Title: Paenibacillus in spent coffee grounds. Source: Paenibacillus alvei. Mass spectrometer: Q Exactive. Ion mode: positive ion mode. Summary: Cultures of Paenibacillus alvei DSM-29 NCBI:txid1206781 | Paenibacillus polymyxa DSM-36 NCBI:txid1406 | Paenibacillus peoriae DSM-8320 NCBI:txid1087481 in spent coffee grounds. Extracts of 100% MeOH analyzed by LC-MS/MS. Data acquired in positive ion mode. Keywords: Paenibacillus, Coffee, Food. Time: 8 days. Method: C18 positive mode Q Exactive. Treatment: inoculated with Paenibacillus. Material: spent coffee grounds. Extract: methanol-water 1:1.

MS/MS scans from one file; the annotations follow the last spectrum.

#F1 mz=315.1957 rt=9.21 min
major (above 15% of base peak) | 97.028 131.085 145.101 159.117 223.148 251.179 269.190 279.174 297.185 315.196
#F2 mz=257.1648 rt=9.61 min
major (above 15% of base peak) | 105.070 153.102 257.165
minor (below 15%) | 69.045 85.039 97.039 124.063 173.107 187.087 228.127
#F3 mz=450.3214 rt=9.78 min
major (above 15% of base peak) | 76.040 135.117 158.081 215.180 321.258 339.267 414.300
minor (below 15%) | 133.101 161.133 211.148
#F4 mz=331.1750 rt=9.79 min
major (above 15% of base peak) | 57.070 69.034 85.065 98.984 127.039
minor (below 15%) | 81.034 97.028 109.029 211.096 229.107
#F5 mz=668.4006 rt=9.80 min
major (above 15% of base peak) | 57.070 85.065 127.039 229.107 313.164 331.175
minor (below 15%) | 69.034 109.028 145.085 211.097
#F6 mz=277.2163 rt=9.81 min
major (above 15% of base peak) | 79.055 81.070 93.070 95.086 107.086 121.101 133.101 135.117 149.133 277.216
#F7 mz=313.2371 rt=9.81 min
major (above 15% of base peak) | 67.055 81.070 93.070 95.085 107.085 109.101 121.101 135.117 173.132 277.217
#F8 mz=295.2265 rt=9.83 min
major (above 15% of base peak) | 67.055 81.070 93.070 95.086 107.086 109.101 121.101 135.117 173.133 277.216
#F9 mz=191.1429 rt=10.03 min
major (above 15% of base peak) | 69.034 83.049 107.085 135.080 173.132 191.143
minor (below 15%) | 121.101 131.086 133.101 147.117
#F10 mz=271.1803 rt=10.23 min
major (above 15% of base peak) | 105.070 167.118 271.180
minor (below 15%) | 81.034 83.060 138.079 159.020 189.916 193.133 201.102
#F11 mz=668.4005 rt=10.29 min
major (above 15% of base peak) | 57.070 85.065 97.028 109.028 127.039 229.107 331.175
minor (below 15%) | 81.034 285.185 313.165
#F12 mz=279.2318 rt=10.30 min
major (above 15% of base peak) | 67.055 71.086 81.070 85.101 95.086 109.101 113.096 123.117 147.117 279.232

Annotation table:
F1 (315.1957): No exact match. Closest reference: Cafestol, CC12CCc3occc3C1CCC13CC(CCC12)C(O)(CO)C3 ([M+H]+ 317.2111), shifted by -2.0157 (-H2). Ion C20H27O3+, neutral C20H26O3. The formula is firmer than the structure.
Peak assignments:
  131.085: C10H11+ loss of C10H16O3
  145.101: C11H13+ loss of C9H14O3
  159.117: C12H15+ loss of C8H12O3
  223.148: C17H19+ loss of C3H8O3
  251.179: C19H23+ loss of CH2O2 + H2O
  279.174: C20H23O+ loss of 2 H2O
  297.185: C20H25O2+ loss of H2O
  315.196: precursor
F2 (257.1648): C16H21N2O+; most likely C16H20N2O as [M+H]+. No structure assigned.
Peak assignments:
  69.045: C3H5N2+ loss of C13H16O
  105.070: C8H9+ loss of C8H12N2O
  153.102: C8H13N2O+ loss of C8H8
  173.107: C11H13N2+ loss of C5H8O
  187.087: C11H11N2O+ loss of C5H10
  228.127: C14H16N2O+•
  257.165: precursor
F3 (450.3214): C26H43NO5, seen as [M+H]+. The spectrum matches Glycoursodeoxycholic acid, C(CC(C)C1CCC2C3C(O)CC4CC(O)CCC4(C)C3CCC12C)C(=O)NCC(=O)O (MSI level 2). The isomer glycodeoxycholic acid (CC(CCC(=O)NCC(=O)O)C1CCC2C3CCC4CC(O)CCC4(C)C3CC(O)C12C) fits about as well. Belongs to Lipids and lipid-like molecules > Steroids and steroid derivatives.
Peak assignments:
  76.040: C2H6NO2+
  133.101: C10H13+
  135.117: C10H15+
  158.081: C7H12NO3+
  161.133: C12H17+
  211.148: C16H19+
  215.180: C16H23+
  321.258: C24H33+ loss of C2H11NO5
  339.267: C24H35O+ loss of C2H9NO4
  414.300: C26H40NO3+ loss of 2 H2O
F4 (331.1750): Ion formula probably C16H27O7+. Co-elutes with F5, which gives this ion as a fragment: possibly formed in the source.
Peak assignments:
  57.070: C4H9+
  69.034: C4H5O+
  81.034: C5H5O+
  85.065: C5H9O+
  109.029: C6H5O2+
  127.039: C6H7O3+
  211.096: C11H15O4+ loss of C5H12O3
  229.107: C11H17O5+ loss of C5H10O2
F5 (668.4006): C35H58NO11+; most likely C35H54O11 as [M+NH4]+. No structure assigned.
Possible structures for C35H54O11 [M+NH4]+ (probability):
  0.16 C=C1C2CCC3C4(C)CC(OC5OC(CO)C(O)C(OC(=O)CC(C)C)C5OC(=O)CC(C)C)CC(C(=O)O)C4CCC3(C2)C1O (in silico)
  0.84 other
Peak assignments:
  57.070: C4H9+
  69.034: C4H5O+
  85.065: C5H9O+
  109.028: C6H5O2+
  127.039: C6H7O3+
  145.085: C7H13O3+
  211.097: C11H15O4+
  229.107: C11H17O5+
  313.164: C16H25O6+
  331.175: C16H27O7+
F6 (277.2163): The ion is C18H29O2+.
Peak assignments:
  79.055: C6H7+ loss of C12H22O2
  81.070: C6H9+ loss of C12H20O2
  93.070: C7H9+ loss of C11H20O2
  95.086: C7H11+ loss of C11H18O2
  107.086: C8H11+ loss of C10H18O2
  121.101: C9H13+ loss of C9H16O2
  133.101: C10H13+ loss of C8H16O2
  135.117: C10H15+ loss of C8H14O2
  149.133: C11H17+ loss of C7H12O2
  277.216: precursor
F7 (313.2371): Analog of FA 18:2;O; mass difference +15.9949, +O. Formula C18H32O4, [M+H]+. The formula is firmer than the structure.
Peak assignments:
  67.055: C5H7+
  81.070: C6H9+
  93.070: C7H9+
  95.085: C7H11+
  107.085: C8H11+
  109.101: C8H13+
  121.101: C9H13+ loss of C9H20O4
  135.117: C10H15+ loss of C8H18O4
  277.217: C18H29O2+ loss of 2 H2O
F8 (295.2265): The ion is C18H31O3+.
Peak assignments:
  67.055: C5H7+
  81.070: C6H9+
  93.070: C7H9+
  95.086: C7H11+
  107.086: C8H11+ loss of C10H20O3
  109.101: C8H13+ loss of C10H18O3
  121.101: C9H13+ loss of C9H18O3
  135.117: C10H15+ loss of C8H16O3
  277.216: C18H29O2+ loss of H2O
F9 (191.1429): C13H19O+; most likely C13H18O as [M+H]+. No structure assigned.
Possible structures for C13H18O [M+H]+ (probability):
  0.28 4-[(E)-but-2-enylidene]-3,5,5-trimethylcyclohex-2-en-1-one, CC=CC=C1C(C)=CC(=O)CC1(C)C
  0.26 Damascenone, CC=CC(=O)C1=C(C)C=CCC1(C)C
  0.04 1,5,9-trimethylbicyclo[4.3.1]deca-4,8-dien-3-one, CC1=CC(=O)CC2(C)CC1CC=C2C
  0.04 4,8,8a-trimethyl-1,4a,5,6-tetrahydronaphthalen-2-one, CC1=CC(=O)CC2(C)C(C)=CCCC12
  0.03 5,5,7-trimethyl-3,4,4a,6-tetrahydronaphthalen-2-one, CC1=CC2=CC(=O)CCC2C(C)(C)C1
  0.35 other
Peak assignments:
  69.034: C4H5O+ loss of C9H14
  83.049: C5H7O+ loss of C8H12
  107.085: C8H11+ loss of C5H8O
  121.101: C9H13+ loss of C4H6O
  131.086: C10H11+ loss of C3H8O
  133.101: C10H13+ loss of C3H6O
  135.080: C9H11O+ loss of C4H8
  147.117: C11H15+ loss of C2H4O
  173.132: C13H17+ loss of H2O
  191.143: precursor
F10 (271.1803): C17H23N2O+; most likely C17H22N2O as [M+H]+. No structure assigned.
Peak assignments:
  83.060: C4H7N2+ loss of C13H16O
  105.070: C8H9+ loss of C9H14N2O
  167.118: C9H15N2O+ loss of C8H8
  201.102: C12H13N2O+ loss of C5H10
  271.180: precursor
F11 (668.4005): C35H58NO11+; most likely C35H54O11 as [M+NH4]+. No structure assigned.
Possible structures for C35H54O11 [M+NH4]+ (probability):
  0.16 C=C1C2CCC3C4(C)CC(OC5OC(CO)C(O)C(OC(=O)CC(C)C)C5OC(=O)CC(C)C)CC(C(=O)O)C4CCC3(C2)C1O (in silico)
  0.84 other
Peak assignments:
  57.070: C4H9+
  81.034: C5H5O+
  85.065: C5H9O+
  97.028: C5H5O2+
  109.028: C6H5O2+
  127.039: C6H7O3+
  229.107: C11H17O5+
  285.185: C19H25O2+
  313.165: C16H25O6+
  331.175: C16H27O7+
F12 (279.2318): The ion is C18H31O2+. Class: Fatty Acyls.
Peak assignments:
  67.055: C5H7+
  71.086: C5H11+
  81.070: C6H9+ loss of C12H22O2
  85.101: C6H13+ loss of C12H18O2
  95.086: C7H11+ loss of C11H20O2
  109.101: C8H13+ loss of C10H18O2
  113.096: C7H13O+ loss of C11H18O
  123.117: C9H15+ loss of C9H16O2
  147.117: C11H15+ loss of C7H16O2
  279.232: precursor
